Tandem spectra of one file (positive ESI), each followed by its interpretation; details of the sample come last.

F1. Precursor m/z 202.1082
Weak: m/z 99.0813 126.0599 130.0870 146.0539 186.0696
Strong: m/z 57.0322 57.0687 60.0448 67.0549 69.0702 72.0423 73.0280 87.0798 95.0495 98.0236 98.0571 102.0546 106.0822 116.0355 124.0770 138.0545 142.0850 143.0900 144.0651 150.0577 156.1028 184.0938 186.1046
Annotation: Ion formula C9H16NO4+; adduct and structure open. (p = 1.00). tR 6.6 min.
Peaks:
156.1028 C8H14NO2+
144.0651 C6H10NO3+
138.0545 C7H8NO2+
130.0870 C6H12NO2+
102.0546 C4H8NO2+
99.0813 C6H11O+
98.0236 C4H4NO2+
95.0495 C6H7O+
87.0798 C5H11O+
73.0280 C3H5O2+
69.0702 C5H9+
67.0549 C5H7+
60.0448 C2H6NO+
Possible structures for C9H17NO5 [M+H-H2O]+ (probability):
0.30 pantothenic acid, CC(C)(CO)C(O)C(=O)NCCC(=O)O
0.70 not listed

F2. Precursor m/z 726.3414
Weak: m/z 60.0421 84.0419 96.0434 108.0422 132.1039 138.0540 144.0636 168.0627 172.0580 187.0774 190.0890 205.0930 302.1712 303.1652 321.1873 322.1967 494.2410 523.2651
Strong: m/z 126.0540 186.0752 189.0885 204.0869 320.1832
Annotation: Not annotated. tR 6.8 min.

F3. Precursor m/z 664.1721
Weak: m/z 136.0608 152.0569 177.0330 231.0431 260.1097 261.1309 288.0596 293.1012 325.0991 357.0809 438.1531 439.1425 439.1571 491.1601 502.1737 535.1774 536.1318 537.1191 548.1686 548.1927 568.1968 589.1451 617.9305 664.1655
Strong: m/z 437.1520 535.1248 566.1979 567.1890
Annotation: No annotation. tR 6.8 min.

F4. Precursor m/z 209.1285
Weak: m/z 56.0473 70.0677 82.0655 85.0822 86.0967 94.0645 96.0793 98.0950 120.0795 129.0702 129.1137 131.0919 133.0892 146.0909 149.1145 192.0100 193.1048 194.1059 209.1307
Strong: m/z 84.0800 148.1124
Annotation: Ion formula C11H17N2O2+; adduct and structure open. (p = 0.95). tR 6.9 min.
Peaks:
209.1307 C11H17N2O2+ (precursor)
148.1124 C10H14N+
94.0645 C6H8N+
84.0800 C5H10N+
82.0655 C5H8N+

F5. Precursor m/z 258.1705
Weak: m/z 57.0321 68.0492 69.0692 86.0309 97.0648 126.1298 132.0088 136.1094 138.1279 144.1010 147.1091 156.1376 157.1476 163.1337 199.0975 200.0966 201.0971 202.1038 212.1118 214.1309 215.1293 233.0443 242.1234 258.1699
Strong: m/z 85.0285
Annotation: Level 3: CAR 6:1 | C13H23NO4 | [M+H]+. tR 8.7 min.
Peaks:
258.1699 C13H24NO4+ (precursor)
163.1337 C8H19O3+
156.1376 C9H18NO+
138.1279 C9H16N+
97.0648 C6H9O+
85.0285 C4H5O2+
69.0692 C5H9+

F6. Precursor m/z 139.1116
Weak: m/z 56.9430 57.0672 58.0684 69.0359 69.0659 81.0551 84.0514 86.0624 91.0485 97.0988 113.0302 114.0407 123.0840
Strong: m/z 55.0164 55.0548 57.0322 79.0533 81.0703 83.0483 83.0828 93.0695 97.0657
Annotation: Ion formula C9H15O+; adduct and structure open. (p = 0.92). tR 9.1 min.
Peaks:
97.0657 C6H9O+
93.0695 C7H9+
83.0483 C5H7O+
81.0703 C6H9+
79.0533 C6H7+
55.0548 C4H7+
Possible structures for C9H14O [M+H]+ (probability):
0.32 CC(C)C1C=CC(=O)CC1
0.07 2-pentylfuran, CCCCCc1ccco1
0.61 not listed

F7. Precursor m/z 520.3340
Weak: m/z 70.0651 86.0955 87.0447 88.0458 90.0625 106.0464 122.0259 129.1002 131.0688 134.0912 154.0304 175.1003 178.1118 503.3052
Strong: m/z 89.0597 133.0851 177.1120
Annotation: Ion formula C22H50NO12+; adduct and structure open. Likely class: Organooxygen compounds. (p = 0.98). tR 9.2 min.
Peaks:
177.1120 C8H17O4+
133.0851 C6H13O3+
89.0597 C4H9O2+
87.0447 C4H7O2+

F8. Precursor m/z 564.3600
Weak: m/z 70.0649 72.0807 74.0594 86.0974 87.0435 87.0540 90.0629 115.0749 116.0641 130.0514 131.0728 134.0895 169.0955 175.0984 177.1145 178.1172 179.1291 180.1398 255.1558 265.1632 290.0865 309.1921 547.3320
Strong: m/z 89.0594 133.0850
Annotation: Ion formula C24H54NO13+; adduct and structure open. Likely class: Organooxygen compounds. (p = 1.00). tR 9.4 min.
Peaks:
547.3320 C24H51O13+
177.1145 C11H15NO+•
133.0850 C6H13O3+
89.0594 C4H9O2+
87.0435 C4H7O2+

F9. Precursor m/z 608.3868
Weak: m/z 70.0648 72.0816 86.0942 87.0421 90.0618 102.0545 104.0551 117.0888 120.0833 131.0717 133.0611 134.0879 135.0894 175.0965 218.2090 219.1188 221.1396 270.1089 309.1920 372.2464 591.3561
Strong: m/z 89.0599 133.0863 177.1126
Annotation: Level 3: C26H54O14 | [M+NH4]+ | HO-PEG13-OH or isomer | OCCOCCOCCOCCOCCOCCOCCOCCOCCOCCOCCOCCOCCO. tR 9.6 min.
Peaks:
309.1920 C14H29O7+
177.1126 C8H17O4+
133.0863 C6H13O3+
89.0599 C4H9O2+

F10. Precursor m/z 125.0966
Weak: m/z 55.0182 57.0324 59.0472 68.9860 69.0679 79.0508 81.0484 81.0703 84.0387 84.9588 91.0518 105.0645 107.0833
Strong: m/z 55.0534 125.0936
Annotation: Ion formula C8H13O+; adduct and structure open. (p = 0.99). tR 10.6 min.
Peaks:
81.0703 C6H9+
55.0534 C4H7+
55.0182 C3H3O+
Possible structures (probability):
0.26 gamma-Octanolactone, CCCCC1CCC(=O)O1 as [M+H-H2O]+
0.07 CCCC1CCCC(=O)O1 as [M+H-H2O]+
0.05 2,6-Octadienal, CC=CCCC=CC=O as [M+H]+
0.62 not listed

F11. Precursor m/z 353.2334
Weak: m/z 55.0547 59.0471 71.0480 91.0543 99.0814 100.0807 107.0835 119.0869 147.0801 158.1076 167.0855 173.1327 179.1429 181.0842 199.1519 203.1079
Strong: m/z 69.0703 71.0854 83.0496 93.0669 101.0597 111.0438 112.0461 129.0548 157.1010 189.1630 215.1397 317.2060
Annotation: Ion formula C20H33O5+; adduct and structure open. (p = 1.00). tR 11.8 min.
Peaks:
189.1630 C14H21+
179.1429 C12H19O+
173.1327 C13H17+
167.0855 C13H11+
157.1010 C12H13+
147.0801 C10H11O+
129.0548 C6H9O3+
111.0438 C6H7O2+
101.0597 C5H9O2+
91.0543 C7H7+
83.0496 C5H7O+
71.0854 C5H11+
69.0703 C5H9+
55.0547 C4H7+
Possible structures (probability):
0.15 6-keto-PGF1a, CCCCCC(O)C=CC1C(O)CC(O)C1CC(=O)CCCCC(=O)O as [M+H-H2O]+
0.05 CCCCCC(O)C=CC1C(O)CC2OC(CCCCC(=O)O)=CC21 as [M+H]+
0.80 not listed

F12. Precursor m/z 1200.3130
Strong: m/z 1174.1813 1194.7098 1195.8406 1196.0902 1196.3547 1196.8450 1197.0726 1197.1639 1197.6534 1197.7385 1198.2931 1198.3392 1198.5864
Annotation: Unassigned. tR 12.5 min.

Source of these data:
Species: Homo sapiens
Acquired on: 6545 Q-TOF LC/MS
Material: lung cancer cell lysate
Strain: A549
Title: Metabolomics Workbench ST001610 - GNPS Control (DMSO 0.1%; v/v) and 10 uM DRB18 treated A549 lung cancer cells in vitro for 48 hours
